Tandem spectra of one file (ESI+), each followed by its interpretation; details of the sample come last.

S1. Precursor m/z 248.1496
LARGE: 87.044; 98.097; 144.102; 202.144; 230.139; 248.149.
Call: Likely formula C11H21NO5 ([M+H]+, ion C11H22NO5+). It comes off at 42 s.
Assigned peaks: 87.044 = C4H7O2+; 98.097 = C6H12N+; 144.102 = C7H14NO2+; 202.144 = C10H20NO3+ (loss of CH2O2); 230.139 = C11H20NO4+ (loss of H2O); 248.149 = C11H22NO5+ precursor

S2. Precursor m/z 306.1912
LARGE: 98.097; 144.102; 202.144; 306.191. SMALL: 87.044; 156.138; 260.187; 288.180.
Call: Likely formula C14H27NO6 ([M+H]+, ion C14H28NO6+). Class: Carboxylic acids and derivatives. It comes off at 256 s.
Assigned peaks: 87.044 = C4H7O2+; 98.097 = C6H12N+; 144.102 = C7H14NO2+; 156.138 = C9H18NO+; 202.144 = C10H20NO3+; 288.180 = C14H26NO5+ (loss of H2O); 306.191 = C14H28NO6+ precursor

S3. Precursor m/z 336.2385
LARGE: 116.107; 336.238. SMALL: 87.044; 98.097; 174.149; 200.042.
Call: Tentative composition C16H34NO6+. It comes off at 309 s.
Assigned peaks: 87.044 = C4H7O2+; 98.097 = C6H12N+; 116.107 = C6H14NO+; 174.149 = C9H20NO2+; 336.238 = C16H34NO6+ precursor

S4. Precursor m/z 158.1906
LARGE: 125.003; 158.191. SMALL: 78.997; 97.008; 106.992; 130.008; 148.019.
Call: No confident match or formula. It comes off at 311 s.

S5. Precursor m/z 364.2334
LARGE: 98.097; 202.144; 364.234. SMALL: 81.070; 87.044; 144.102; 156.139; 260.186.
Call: Likely formula C17H33NO7 ([M+H]+, ion C17H34NO7+). Class: Carboxylic acids and derivatives. It comes off at 317 s.
Assigned peaks: 87.044 = C4H7O2+; 98.097 = C6H12N+; 144.102 = C7H14NO2+; 156.139 = C9H18NO+; 202.144 = C10H20NO3+; 260.186 = C13H26NO4+; 364.234 = C17H34NO7+ precursor

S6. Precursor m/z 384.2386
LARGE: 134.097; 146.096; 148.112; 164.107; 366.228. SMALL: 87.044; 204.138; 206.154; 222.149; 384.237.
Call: Composition C20H34NO6+; not identified further. It comes off at 330 s.
Assigned peaks: 87.044 = C4H7O2+; 134.097 = C9H12N+; 146.096 = C10H12N+; 148.112 = C10H14N+; 164.107 = C10H14NO+; 204.138 = C13H18NO+; 366.228 = C20H32NO5+ (loss of H2O); 384.237 = C20H34NO6+ precursor

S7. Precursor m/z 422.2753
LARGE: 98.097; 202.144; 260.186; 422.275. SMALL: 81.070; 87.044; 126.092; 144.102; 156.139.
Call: Tentative composition C20H40NO8+. This ion alone may not settle the call. It comes off at 371 s.
Assigned peaks: 87.044 = C4H7O2+; 98.097 = C6H12N+; 126.092 = C7H12NO+; 144.102 = C7H14NO2+; 156.139 = C9H18NO+; 202.144 = C10H20NO3+; 260.186 = C13H26NO4+; 422.275 = C20H40NO8+ precursor

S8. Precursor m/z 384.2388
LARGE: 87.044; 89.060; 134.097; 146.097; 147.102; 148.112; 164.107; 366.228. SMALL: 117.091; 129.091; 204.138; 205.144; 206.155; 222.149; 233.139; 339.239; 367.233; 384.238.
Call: Composition C20H34NO6+; not identified further. It comes off at 376 s.
Assigned peaks: 87.044 = C4H7O2+; 89.060 = C4H9O2+; 134.097 = C9H12N+; 146.097 = C10H12N+; 147.102 = C7H15O3+; 148.112 = C10H14N+; 164.107 = C10H14NO+; 204.138 = C13H18NO+; 205.144 = C10H21O4+; 222.149 = C13H20NO2+; 233.139 = C11H21O5+; 366.228 = C20H32NO5+ (loss of H2O); 384.238 = C20H34NO6+ precursor

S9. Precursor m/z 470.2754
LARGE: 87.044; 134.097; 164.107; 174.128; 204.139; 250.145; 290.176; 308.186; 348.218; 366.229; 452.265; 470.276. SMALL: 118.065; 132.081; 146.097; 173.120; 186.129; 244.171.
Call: Composition C24H40NO8+; not identified further. It comes off at 401 s.
Assigned peaks: 87.044 = C4H7O2+; 118.065 = C8H8N+; 132.081 = C9H10N+; 134.097 = C9H12N+; 146.097 = C10H12N+; 164.107 = C10H14NO+; 174.128 = C12H16N+; 186.129 = C13H16N+; 204.139 = C13H18NO+; 250.145 = C14H20NO3+; 290.176 = C17H24NO3+; 308.186 = C17H26NO4+; 348.218 = C20H30NO4+; 366.229 = C20H32NO5+; 452.265 = C24H38NO7+ (loss of H2O); 470.276 = C24H40NO8+ precursor

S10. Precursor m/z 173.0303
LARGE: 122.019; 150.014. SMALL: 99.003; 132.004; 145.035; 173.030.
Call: Unknown. It comes off at 406 s.

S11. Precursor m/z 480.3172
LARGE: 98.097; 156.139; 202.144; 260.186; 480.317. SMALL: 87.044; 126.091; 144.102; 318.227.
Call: Formula only (level 4): ion C23H46NO9+; adduct uncertain. It comes off at 413 s.
Assigned peaks: 87.044 = C4H7O2+; 156.139 = C9H18NO+; 202.144 = C10H20NO3+; 260.186 = C13H26NO4+; 318.227 = C16H32NO5+; 480.317 = C23H46NO9+ precursor

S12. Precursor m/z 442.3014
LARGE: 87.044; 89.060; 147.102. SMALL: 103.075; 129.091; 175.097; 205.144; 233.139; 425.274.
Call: Likely formula C20H40O9 ([M+NH4]+, ion C20H44NO9+). It comes off at 426 s.
Assigned peaks: 87.044 = C4H7O2+; 89.060 = C4H9O2+; 129.091 = C7H13O2+; 147.102 = C7H15O3+; 205.144 = C10H21O4+; 233.139 = C11H21O5+

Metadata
MS platform: Q Exactive
Study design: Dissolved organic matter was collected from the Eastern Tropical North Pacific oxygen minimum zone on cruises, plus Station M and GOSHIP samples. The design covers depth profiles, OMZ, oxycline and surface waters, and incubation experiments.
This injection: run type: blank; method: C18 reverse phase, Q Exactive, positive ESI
Title: Lab ETNP 2017 and 2018
Tags: DOM, marine metabolomes
Repository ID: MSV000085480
